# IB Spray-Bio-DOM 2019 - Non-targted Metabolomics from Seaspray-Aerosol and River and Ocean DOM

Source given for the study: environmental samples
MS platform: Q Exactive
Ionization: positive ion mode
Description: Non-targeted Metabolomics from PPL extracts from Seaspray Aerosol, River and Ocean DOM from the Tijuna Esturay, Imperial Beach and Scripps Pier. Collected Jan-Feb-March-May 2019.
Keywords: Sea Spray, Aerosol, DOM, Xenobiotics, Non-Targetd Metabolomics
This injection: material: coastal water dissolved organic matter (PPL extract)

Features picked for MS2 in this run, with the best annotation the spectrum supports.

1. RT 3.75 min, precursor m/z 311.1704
  {87.0443, 5} = C4H7O2+
  {89.0599, 31} = C4H9O2+
  {103.0392, 16} = C4H7O3+
  {103.0755, 22} = C5H11O2+
  {117.0548, 100} = C5H9O3+
  {131.0704, 2}
  {133.0861, 13}
  {147.1018, 4}
  {161.0814, 5} = C7H13O4+
  {177.1125, 3}
Result: Ion formula C13H27O8+; adduct and structure open. Class: Carboxylic acids and derivatives. Estimated probability 1.00.

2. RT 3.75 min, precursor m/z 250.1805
  {88.0395, 3} = C3H6NO2+
  {91.0544, 63} = C7H7+
  {130.0502, 2}
  {158.1179, 28} = C8H16NO2+ (loss of C7H8)
  {214.1594, 3} = C15H20N+ (loss of 2 H2O)
  {232.0968, 2}
  {232.1329, 2}
  {232.1697, 2}
  {250.1808, 100} = C15H24NO2+ precursor
Result: Likely formula C15H24NO2 ([M]+, ion C15H24NO2+). Estimated probability 0.90.
Ranked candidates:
- 0.21 C[N+](C)(CCCCCC(=O)O)Cc1ccccc1 as [M]+ (in silico)
- 0.03 8-(benzylamino)octanoic acid, O=C(O)CCCCCCCNCc1ccccc1 as [M+H]+
- 0.76 something else

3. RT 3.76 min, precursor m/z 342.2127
  {86.0967, 4}
  {87.0443, 59} = C4H7O2+
  {89.0599, 99} = C4H9O2+
  {103.0392, 17} = C4H7O3+
  {103.0755, 3}
  {107.0705, 3}
  {113.0599, 69} = C6H9O2+
  {116.0708, 4}
  {117.0549, 3}
  {131.0705, 11} = C6H11O3+
  {133.0862, 100}
  {175.0970, 11} = C8H15O4+
  {177.1125, 12} = C8H17O4+
  {219.1232, 6}
  {221.1389, 9} = C10H21O5+
  {239.1499, 2}
  {265.1287, 3}
  {307.1188, 2}
  {307.1758, 42} = C14H27O7+ (loss of H2O + NH3)
  {325.1842, 2}
Result: Likely formula C14H28O8 ([M+NH4]+, ion C14H32NO8+). Class: Organooxygen compounds. Estimated probability 0.99.

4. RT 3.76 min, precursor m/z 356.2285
  {81.0703, 3}
  {84.0814, 3}
  {87.0444, 31} = C4H7O2+
  {89.0600, 38} = C4H9O2+
  {99.0444, 5} = C5H7O2+
  {101.0600, 7} = C5H9O2+
  {103.0392, 19} = C4H7O3+
  {103.0756, 23} = C5H11O2+
  {113.0600, 2}
  {117.0549, 100} = C5H9O3+
  {121.0865, 3}
  {131.0706, 13} = C6H11O3+
  {133.0862, 33}
  {145.0863, 11} = C7H13O3+
  {147.1019, 8} = C7H15O3+
  {161.0813, 13} = C7H13O4+
  {175.0978, 3}
  {177.1126, 13} = C8H17O4+
  {201.0921, 2}
  {207.1227, 5} = C9H19O5+
  {223.1194, 2}
  {235.1192, 2}
  {253.1279, 6} = C10H21O7+
  {253.1667, 3}
  {275.0942, 3}
  {293.1048, 3}
  {303.1255, 3}
  {311.1708, 49} = C13H27O8+ (loss of C2H7N)
  {321.0993, 5}
  {321.1363, 4}
  {338.1303, 3}
  {339.1100, 4}
  {339.1467, 2}
  {339.2029, 5}
  {356.2298, 33} = C15H34NO8+ precursor
Result: Likely formula C15H30O8 ([M+NH4]+, ion C15H34NO8+). Estimated probability 0.81.
Ranked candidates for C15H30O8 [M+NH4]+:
- 0.29 COCCOCCOCCOCCOCCOCCC(=O)OC
- 0.71 something else

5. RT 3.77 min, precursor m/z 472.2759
  {81.0338, 4} = C5H5O+
  {83.0494, 15} = C5H7O+
  {85.0287, 4} = C4H5O2+
  {87.0443, 54} = C4H7O2+
  {89.0599, 100} = C4H9O2+
  {95.0492, 7} = C6H7O+
  {99.0443, 45} = C5H7O2+
  {103.0390, 6} = C4H7O3+
  {107.0705, 6} = C4H11O3+
  {111.0443, 38} = C6H7O2+
  {113.0599, 4} = C6H9O2+
  {117.0549, 9} = C5H9O3+
  {125.0600, 13} = C7H9O2+
  {128.0709, 5}
  {129.0548, 5} = C6H9O3+
  {131.0705, 11} = C6H11O3+
  {133.0862, 61}
  {137.0601, 7} = C8H9O2+
  {146.0814, 8}
  {151.0968, 8} = C6H15O4+
  {155.0706, 34} = C8H11O3+
  {173.0816, 7} = C8H13O4+
  {175.0970, 6} = C8H15O4+
  {177.1124, 13} = C8H17O4+
  {195.1233, 7} = C8H19O5+
  {199.0965, 7} = C10H15O4+
  {217.1069, 3}
  {239.1490, 4}
  {243.1229, 6} = C12H19O5+
  {261.1341, 13}
  {287.1499, 5}
  {305.1608, 11}
  {367.1974, 5} = C16H31O9+
  {411.2235, 5} = C18H35O10+ (loss of C2H7NO)
  {454.2654, 11} = C20H40NO10+ (loss of H2O)
  {455.2497, 60} = C20H39O11+ (loss of NH3)
Result: Likely formula C20H38O11 ([M+NH4]+, ion C20H42NO11+). Estimated probability 0.95.
Ranked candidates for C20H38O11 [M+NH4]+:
- 0.12 OCCOCCOCCOCCOC1COC2C(OCCOCCOCCO)COC12 (in silico)
- 0.03 OCCOCCOCCOCCOC=COC=COCCOCCOCCOCCO (in silico)
- 0.85 something else

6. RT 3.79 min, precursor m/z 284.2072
  {89.0599, 6} = C4H9O2+
  {103.0755, 100} = C5H11O2+
  {133.0861, 2}
  {147.1018, 14} = C7H15O3+
  {209.1387, 4}
  {267.1807, 15} = C12H27O6+ (loss of NH3)
Result: Likely formula C12H26O6 ([M+NH4]+, ion C12H30NO6+). Estimated probability 0.99.
Ranked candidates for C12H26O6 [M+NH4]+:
- 0.30 2,5,8,11,14,17-Hexaoxaoctadecane, COCCOCCOCCOCCOCCOC
- 0.13 COCCOCCOCCOCCOCCCO
- 0.04 COCCOCCOCCOCCOCC(C)O
- 0.53 something else

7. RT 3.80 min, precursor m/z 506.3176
  {87.0443, 11} = C4H7O2+
  {89.0599, 100} = C4H9O2+
  {99.0442, 2}
  {101.0599, 16}
  {107.0704, 3}
  {131.0705, 2} = C6H11O3+
  {133.0861, 90}
  {145.0861, 20}
  {151.0966, 2}
  {171.1018, 2}
  {177.1124, 17} = C8H17O4+
  {189.1124, 8}
  {195.1230, 6}
  {207.1229, 2} = C9H19O5+
  {215.1281, 3}
  {239.1496, 4}
  {251.1493, 3}
  {295.1755, 2}
  {489.2914, 18} = C21H45O12+ (loss of NH3)
Result: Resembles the [M+NH4]+ spectrum of undecaethylene glycol (OCCOCCOCCOCCOCCOCCOCCOCCOCCOCCOCCO, m/z 520.3328); the precursor differs by -CH2. (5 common, 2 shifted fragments) That gives C21H44O12 ([M+NH4]+). The formula is firmer than the structure.

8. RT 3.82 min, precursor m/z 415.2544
  {87.0443, 6} = C4H7O2+
  {89.0599, 100} = C4H9O2+
  {133.0861, 56}
  {177.1124, 12} = C8H17O4+
  {415.2546, 2} = C18H39O10+ precursor
Result: Formula C18H38O10, ion [M+H]+. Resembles Nonaethylene glycol (C(COCCOCCOCCOCCOCCO)OCCOCCOCCO) but not peak for peak; possibly an isomer.

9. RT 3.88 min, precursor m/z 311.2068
  {81.0702, 8} = C6H9+
  {83.0494, 10} = C5H7O+
  {85.0651, 2}
  {87.0443, 8} = C4H7O2+
  {89.0599, 100} = C4H9O2+
  {99.0806, 36} = C6H11O+
  {107.0705, 5} = C4H11O3+
  {117.0912, 4}
  {129.0912, 2}
  {133.0861, 34}
  {141.0912, 2}
  {151.0968, 3}
  {177.1126, 15} = C8H17O4+
  {195.1230, 14} = C8H19O5+
  {247.0963, 2}
  {293.1966, 4} = C14H29O6+ (loss of H2O)
  {311.2060, 18} = C14H31O7+ precursor
Result: Likely formula C14H30O7 ([M+H]+, ion C14H31O7+). Class: Organooxygen compounds. Estimated probability 0.98.
Ranked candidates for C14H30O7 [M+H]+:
- 0.49 CCC(CO)(CO)COCCOCCOCCOCCO
- 0.51 something else

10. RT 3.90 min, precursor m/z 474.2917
  {87.0443, 52} = C4H7O2+
  {89.0599, 72} = C4H9O2+
  {103.0392, 100} = C4H7O3+
  {103.0755, 3}
  {107.0705, 4}
  {113.0598, 5} = C6H9O2+
  {121.0860, 3}
  {131.0705, 15} = C6H11O3+
  {133.0861, 67}
  {147.0654, 14} = C6H11O4+
  {163.0968, 4}
  {175.0969, 10} = C8H15O4+
  {177.1125, 22} = C8H17O4+
  {191.0916, 8} = C8H15O5+
  {207.1229, 6} = C9H19O5+
  {219.1231, 3}
  {221.1389, 4} = C10H21O5+
  {235.1181, 10} = C10H19O6+
  {279.1439, 2}
  {383.2285, 3}
  {411.2234, 3}
  {429.2339, 30} = C18H37O11+ (loss of C2H7N)
  {474.2920, 16} = C20H44NO11+ precursor
Result: Likely formula C20H40O11 ([M+NH4]+, ion C20H44NO11+). Estimated probability 0.98.
Ranked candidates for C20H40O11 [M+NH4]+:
- 0.19 CCOC(=O)COCCOCCOCCOCCOCCOCCOCCOCCO (in silico)
- 0.81 something else

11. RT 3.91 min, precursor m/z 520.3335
  {87.0443, 13} = C4H7O2+
  {89.0599, 100} = C4H9O2+ (*CCOCCO)
  {103.0392, 3}
  {107.0705, 3}
  {131.0706, 3} = C6H11O3+
  {133.0862, 68}
  {175.0970, 2} = C8H15O4+
  {177.1125, 20} = C8H17O4+ (*CCOCCOCCOCCO)
  {221.1389, 3} = C10H21O5+ (*CCOCCOCCOCCOCCO)
  {503.3087, 9}
Result: undecaethylene glycol, C22H46O12, [M+NH4]+, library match (level 2). SMILES OCCOCCOCCOCCOCCOCCOCCOCCOCCOCCOCCO A positional isomer or stereoisomer could give the same spectrum.

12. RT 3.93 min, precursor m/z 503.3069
  {84.0810, 3}
  {86.0966, 2}
  {87.0444, 12} = C4H7O2+
  {89.0599, 100} = C4H9O2+
  {101.0597, 3}
  {103.0393, 8}
  {107.0702, 3} = C4H11O3+
  {116.0708, 6}
  {120.0806, 2}
  {124.0766, 2}
  {129.1018, 2}
  {130.0864, 4}
  {133.0862, 66}
  {153.0546, 3}
  {177.1124, 11} = C8H17O4+
  {243.1338, 3}
  {278.0303, 2}
  {405.7716, 2}
  {440.2121, 2}
  {468.2799, 4}
Result: [M+H]+ of C22H46O12. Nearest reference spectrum undecaethylene glycol, OCCOCCOCCOCCOCCOCCOCCOCCOCCOCCOCCO; the fit is partial, so an isomer is as likely.
